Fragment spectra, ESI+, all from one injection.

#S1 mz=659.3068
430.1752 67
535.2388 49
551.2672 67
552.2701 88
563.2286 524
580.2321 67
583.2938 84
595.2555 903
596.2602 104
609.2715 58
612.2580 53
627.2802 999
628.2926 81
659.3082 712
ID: C36H43N4O8+; most likely C36H42N4O8 as [M+H]+. No structure assigned. Likely class: Tetrapyrroles and derivatives. Estimated probability 0.95. It comes off at 290 s.
Chance of each structure for C36H42N4O8 [M+H]+: CCc1c(C)c2[nH]c1=Cc1[nH]c(c(C(=O)OC)c1C)C(CC(=O)OC)=C1NC(=Cc3[nH]c(c(C(=O)O)c3C)C=2)C(C)C1CCC(=O)OC (15%) | other (85%)
Peaks: 659.3082: C36H43N4O8+ (precursor) | 627.2802: C35H39N4O7+ | 609.2715: C35H37N4O6+ | 595.2555: C34H35N4O6+ | 583.2938: C34H39N4O5+ | 580.2321: C35H34NO7+ | 563.2286: C33H31N4O5+ | 551.2672: C33H35N4O4+ | 430.1752: C25H24N3O4+

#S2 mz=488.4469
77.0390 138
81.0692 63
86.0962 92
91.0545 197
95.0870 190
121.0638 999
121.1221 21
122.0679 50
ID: Ion formula C32H58NO2+; adduct and structure open. Estimated probability 1.00. It comes off at 436 s.
Peaks: 121.0638: C8H9O+ | 91.0545: C7H7+ | 86.0962: C5H12N+ | 81.0692: C6H9+ | 77.0390: C6H5+

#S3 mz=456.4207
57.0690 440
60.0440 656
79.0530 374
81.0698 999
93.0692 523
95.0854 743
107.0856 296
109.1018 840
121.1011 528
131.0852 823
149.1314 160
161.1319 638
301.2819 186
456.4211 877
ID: Ion formula probably C31H54NO+. Estimated probability 0.55. It comes off at 502 s.
Chance of each structure for C31H53NO [M+H]+: COCC12CCC(C)C(C)C1C1=CCC3C4(C)CCCNC(C)(C)C4CCC3(C)C1(C)CC2 (5%) | COCC12CCC(C)(C)CC1C1=CCC3C4(C)CCCNC(C)(C)C4CCC3(C)C1(C)CC2 (3%) | CC(C)C(C)C=CC(C)C1CCNC2(C)C3=CCC4C(C)(C)C(O)CCC4(C)C3CCC12C (3%) | COCC1(C)CCC2(C)CCC3(C)C(=CCC4C5(C)CCCNC(C)(C)C5CCC43C)C2C1 (3%) | other (86%)
Peaks: 456.4211: C31H54NO+ (precursor) | 161.1319: C12H17+ | 149.1314: C11H17+ | 131.0852: C10H11+ | 121.1011: C9H13+ | 109.1018: C8H13+ | 107.0856: C8H11+ | 95.0854: C7H11+ | 93.0692: C7H9+ | 81.0698: C6H9+ | 79.0530: C6H7+ | 60.0440: C2H6NO+ | 57.0690: C4H9+

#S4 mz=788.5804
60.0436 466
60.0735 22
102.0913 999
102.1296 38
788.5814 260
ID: Unassigned. It comes off at 562 s.

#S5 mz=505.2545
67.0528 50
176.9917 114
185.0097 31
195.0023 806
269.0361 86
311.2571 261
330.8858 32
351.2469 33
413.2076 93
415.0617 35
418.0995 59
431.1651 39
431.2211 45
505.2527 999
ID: Lipid LPG 16:1 (C22H43O9P, [M+Na]+); chains and positions are not fixed. Estimated probability 0.93. It comes off at 590 s.
Peaks: 505.2527: C22H43NaO9P+ (precursor) | 431.2211: C21H36O7P+ | 195.0023: C3H9NaO6P+ | 176.9917: C3H7NaO5P+

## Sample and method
Organism or sample type: Thapsia garganica
Preparation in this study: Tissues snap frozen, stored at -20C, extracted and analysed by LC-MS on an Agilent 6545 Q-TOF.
Data set: Thapsia Chemical Defense
Repository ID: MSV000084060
